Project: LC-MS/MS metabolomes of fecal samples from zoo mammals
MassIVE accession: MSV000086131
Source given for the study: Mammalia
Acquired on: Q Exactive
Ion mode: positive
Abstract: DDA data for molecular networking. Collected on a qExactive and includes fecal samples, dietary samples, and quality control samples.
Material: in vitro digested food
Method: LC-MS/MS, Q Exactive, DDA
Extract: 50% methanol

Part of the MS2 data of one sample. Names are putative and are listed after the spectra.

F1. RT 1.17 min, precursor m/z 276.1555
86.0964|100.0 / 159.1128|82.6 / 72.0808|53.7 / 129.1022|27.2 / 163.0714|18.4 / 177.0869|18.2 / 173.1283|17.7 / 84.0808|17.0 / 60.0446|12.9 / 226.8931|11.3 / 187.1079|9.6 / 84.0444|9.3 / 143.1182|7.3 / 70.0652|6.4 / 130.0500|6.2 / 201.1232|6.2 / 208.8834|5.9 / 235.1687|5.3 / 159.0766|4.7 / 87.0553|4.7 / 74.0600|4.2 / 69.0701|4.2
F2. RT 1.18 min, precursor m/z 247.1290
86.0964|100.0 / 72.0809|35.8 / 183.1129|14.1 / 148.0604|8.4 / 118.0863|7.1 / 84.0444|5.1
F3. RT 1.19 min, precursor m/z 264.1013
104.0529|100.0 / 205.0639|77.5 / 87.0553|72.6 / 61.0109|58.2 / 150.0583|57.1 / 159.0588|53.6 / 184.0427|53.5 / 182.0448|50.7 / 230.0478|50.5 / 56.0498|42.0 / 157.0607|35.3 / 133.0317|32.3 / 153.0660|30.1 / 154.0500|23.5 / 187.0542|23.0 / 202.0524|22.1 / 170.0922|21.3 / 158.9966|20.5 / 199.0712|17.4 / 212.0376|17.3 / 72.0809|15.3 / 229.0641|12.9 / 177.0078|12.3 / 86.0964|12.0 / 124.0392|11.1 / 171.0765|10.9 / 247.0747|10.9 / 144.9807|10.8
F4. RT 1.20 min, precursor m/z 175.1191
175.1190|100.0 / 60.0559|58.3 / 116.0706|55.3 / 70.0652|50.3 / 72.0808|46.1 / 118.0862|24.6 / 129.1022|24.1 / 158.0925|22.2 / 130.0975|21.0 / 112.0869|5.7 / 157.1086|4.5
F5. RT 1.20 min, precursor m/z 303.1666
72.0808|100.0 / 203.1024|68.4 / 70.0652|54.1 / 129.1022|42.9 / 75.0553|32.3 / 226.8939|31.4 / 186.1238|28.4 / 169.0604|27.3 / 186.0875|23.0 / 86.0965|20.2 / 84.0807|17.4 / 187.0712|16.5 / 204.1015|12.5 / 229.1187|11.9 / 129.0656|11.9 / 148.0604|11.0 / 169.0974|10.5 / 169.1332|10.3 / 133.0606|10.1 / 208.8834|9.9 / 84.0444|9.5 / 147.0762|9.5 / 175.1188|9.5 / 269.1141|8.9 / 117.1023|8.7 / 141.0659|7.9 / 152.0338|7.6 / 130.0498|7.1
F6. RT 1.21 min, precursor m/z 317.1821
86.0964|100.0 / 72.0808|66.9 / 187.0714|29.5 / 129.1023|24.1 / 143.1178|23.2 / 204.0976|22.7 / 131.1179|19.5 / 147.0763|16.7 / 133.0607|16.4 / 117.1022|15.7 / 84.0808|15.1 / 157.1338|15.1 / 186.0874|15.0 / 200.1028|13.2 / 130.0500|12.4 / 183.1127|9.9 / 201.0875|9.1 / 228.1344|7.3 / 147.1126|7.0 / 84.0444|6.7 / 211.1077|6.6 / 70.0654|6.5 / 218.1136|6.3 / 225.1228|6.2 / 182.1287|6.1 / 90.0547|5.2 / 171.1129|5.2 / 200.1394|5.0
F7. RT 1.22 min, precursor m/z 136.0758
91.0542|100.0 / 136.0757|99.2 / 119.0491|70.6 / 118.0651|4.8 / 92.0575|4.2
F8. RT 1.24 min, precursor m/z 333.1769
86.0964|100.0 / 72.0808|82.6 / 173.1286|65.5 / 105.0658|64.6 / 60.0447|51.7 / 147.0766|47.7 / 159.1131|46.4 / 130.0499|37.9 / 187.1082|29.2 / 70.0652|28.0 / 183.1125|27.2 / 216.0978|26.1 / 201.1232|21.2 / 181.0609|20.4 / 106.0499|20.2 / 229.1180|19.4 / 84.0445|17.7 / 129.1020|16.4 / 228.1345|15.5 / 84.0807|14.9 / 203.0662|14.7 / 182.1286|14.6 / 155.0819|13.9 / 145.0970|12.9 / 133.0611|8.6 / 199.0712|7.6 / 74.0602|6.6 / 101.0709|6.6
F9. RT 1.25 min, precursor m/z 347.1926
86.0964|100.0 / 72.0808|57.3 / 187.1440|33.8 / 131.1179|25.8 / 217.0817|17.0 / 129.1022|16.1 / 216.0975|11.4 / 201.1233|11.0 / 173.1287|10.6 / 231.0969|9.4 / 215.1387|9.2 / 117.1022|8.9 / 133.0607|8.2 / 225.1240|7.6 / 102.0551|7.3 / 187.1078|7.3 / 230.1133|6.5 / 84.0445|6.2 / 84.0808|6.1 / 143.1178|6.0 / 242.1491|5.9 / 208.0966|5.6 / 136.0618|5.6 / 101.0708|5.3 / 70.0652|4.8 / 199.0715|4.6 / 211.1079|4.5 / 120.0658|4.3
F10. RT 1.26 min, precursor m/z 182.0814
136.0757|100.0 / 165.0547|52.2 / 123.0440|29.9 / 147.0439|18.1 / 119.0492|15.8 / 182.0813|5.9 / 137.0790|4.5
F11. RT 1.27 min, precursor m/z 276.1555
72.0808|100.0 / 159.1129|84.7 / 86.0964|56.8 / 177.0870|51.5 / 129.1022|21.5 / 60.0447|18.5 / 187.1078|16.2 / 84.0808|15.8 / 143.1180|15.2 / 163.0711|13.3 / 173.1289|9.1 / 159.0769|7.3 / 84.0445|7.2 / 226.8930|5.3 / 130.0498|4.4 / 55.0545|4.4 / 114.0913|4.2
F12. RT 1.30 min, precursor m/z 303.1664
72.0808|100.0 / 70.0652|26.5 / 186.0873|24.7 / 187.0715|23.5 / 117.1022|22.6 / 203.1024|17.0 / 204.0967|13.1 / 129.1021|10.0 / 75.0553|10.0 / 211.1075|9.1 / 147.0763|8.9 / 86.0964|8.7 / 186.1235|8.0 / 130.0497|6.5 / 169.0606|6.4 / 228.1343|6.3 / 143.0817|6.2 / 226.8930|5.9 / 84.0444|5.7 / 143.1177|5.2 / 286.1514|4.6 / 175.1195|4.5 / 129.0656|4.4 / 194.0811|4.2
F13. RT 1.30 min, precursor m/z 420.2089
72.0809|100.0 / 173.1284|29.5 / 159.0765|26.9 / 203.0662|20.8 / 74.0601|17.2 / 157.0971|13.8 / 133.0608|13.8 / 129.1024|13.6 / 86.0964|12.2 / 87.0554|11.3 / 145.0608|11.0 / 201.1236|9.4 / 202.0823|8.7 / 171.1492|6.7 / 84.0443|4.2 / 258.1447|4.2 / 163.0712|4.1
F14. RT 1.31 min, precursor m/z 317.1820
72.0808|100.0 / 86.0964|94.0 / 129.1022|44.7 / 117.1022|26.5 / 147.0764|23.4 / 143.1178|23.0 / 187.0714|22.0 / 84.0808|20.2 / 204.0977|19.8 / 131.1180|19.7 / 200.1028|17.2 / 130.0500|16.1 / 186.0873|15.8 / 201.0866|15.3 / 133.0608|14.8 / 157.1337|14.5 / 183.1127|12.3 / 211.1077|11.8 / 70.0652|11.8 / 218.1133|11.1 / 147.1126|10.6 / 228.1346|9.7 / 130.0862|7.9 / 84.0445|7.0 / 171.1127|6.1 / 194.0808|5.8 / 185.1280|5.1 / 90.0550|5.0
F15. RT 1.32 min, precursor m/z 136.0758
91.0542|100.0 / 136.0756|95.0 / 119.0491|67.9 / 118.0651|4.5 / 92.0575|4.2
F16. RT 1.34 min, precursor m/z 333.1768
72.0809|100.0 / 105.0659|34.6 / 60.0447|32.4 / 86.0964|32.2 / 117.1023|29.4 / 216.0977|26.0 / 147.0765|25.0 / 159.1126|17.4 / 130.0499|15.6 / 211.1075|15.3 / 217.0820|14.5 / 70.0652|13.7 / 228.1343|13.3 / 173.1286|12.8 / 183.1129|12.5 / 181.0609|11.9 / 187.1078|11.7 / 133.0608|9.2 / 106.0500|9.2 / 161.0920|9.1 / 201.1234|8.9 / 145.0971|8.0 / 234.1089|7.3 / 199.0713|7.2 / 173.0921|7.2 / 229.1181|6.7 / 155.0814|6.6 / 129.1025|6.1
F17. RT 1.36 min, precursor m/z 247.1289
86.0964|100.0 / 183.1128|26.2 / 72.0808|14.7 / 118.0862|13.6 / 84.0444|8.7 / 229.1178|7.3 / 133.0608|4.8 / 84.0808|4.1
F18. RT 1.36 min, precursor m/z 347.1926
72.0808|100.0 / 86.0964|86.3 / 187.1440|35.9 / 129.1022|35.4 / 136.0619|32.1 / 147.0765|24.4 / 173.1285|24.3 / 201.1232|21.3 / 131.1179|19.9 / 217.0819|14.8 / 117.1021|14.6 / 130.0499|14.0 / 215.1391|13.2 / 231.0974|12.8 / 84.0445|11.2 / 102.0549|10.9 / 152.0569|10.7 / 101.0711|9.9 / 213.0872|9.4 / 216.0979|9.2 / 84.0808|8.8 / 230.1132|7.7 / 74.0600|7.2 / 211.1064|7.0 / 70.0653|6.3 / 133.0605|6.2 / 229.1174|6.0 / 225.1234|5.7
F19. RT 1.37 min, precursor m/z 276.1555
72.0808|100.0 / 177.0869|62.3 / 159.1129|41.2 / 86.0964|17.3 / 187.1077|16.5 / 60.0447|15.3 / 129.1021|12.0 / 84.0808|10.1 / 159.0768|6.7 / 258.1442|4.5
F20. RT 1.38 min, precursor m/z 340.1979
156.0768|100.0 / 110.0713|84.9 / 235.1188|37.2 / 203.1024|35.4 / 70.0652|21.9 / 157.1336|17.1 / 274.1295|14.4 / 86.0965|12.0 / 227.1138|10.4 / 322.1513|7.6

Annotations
F1 (276.1555): C11H22N3O5+; most likely C11H21N3O5 as [M+H]+. No structure assigned.
F2 (247.1290): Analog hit: Leu-Glu | CC(C)CC(N)C(=O)NC(CCC(=O)O)C(=O)O | [M+H]+ | delta -14.0157 | -CH2. (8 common, 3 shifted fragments) Formula C10H18N2O5, [M+H]+. Reads as one CH2 fewer (demethylated form or lower homolog). The formula is firmer than the structure.
F3 (264.1013): C9H18N3O4S+; most likely C9H17N3O4S as [M+H]+. No structure assigned.
Structure candidates for C9H17N3O4S [M+H]+, most likely first: Asn-Met, CSCCC(NC(=O)C(N)CC(N)=O)C(=O)O 47% | none of these 53%
F4 (175.1191): C6H14N4O2, seen as [M+H]+. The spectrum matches Arginine, N=C(N)NCCCC(N)C(=O)O (MSI level 2).
F5 (303.1666): C12H23N4O5+; most likely C12H22N4O5 as [M+H]+. No structure assigned. (p = 0.98)
F6 (317.1821): C13H25N4O5+; most likely C13H24N4O5 as [M+H]+. No structure assigned. (p = 0.99)
F7 (136.0758): The ion is C8H10NO+. May be an in-source fragment. (p = 1.00)
F8 (333.1769): C13H25N4O6+; most likely C13H24N4O6 as [M+H]+. No structure assigned. (p = 0.99)
F9 (347.1926): C14H27N4O6+; most likely C14H26N4O6 as [M+H]+. No structure assigned. (p = 0.97).
Structure candidates for C14H26N4O6 [M+H]+, most likely first: Leu-Gln-Ser, CC(C)CC(N)C(=O)NC(CCC(N)=O)C(=O)NC(CO)C(=O)O 10% | Ile-Gln-Ser, CCC(C)C(N)C(=O)NC(CCC(N)=O)C(=O)NC(CO)C(=O)O 4% | none of these 86%
F10 (182.0814): Tyrosine, C9H11NO3, [M+H]+, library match (level 2). SMILES NC(Cc1ccc(O)cc1)C(=O)O
F11 (276.1555): C11H22N3O5+; most likely C11H21N3O5 as [M+H]+. No structure assigned.
F12 (303.1664): C12H23N4O5+; most likely C12H22N4O5 as [M+H]+. No structure assigned. (p = 0.95)
F13 (420.2089): C16H30N5O8+; most likely C16H29N5O8 as [M+H]+. No structure assigned. (p = 0.98)
F14 (317.1820): C13H25N4O5+; most likely C13H24N4O5 as [M+H]+. No structure assigned. (p = 0.99)
F15 (136.0758): The ion is C8H10NO+. May be an in-source fragment. (p = 1.00)
F16 (333.1768): C13H25N4O6+; most likely C13H24N4O6 as [M+H]+. No structure assigned. (p = 0.98)
F17 (247.1289): C10H19N2O5+; most likely C10H18N2O5 as [M+H]+. No structure assigned. (p = 0.99).
Structure candidates for C10H18N2O5 [M+H]+, most likely first: Ile-Asp, CCC(C)C(N)C(=O)NC(CC(=O)O)C(=O)O 14% | Leu-Asp, CC(C)CC(N)C(=O)NC(CC(=O)O)C(=O)O 12% | Asp-Ile, CCC(C)C(NC(=O)C(N)CC(=O)O)C(=O)O 3% | none of these 71%
F18 (347.1926): C14H27N4O6+; most likely C14H26N4O6 as [M+H]+. No structure assigned. (p = 0.94)
F19 (276.1555): C11H22N3O5+; most likely C11H21N3O5 as [M+H]+. No structure assigned.
F20 (340.1979): C15H26N5O4+; most likely C15H25N5O4 as [M+H]+. No structure assigned. Class: Polypeptides.
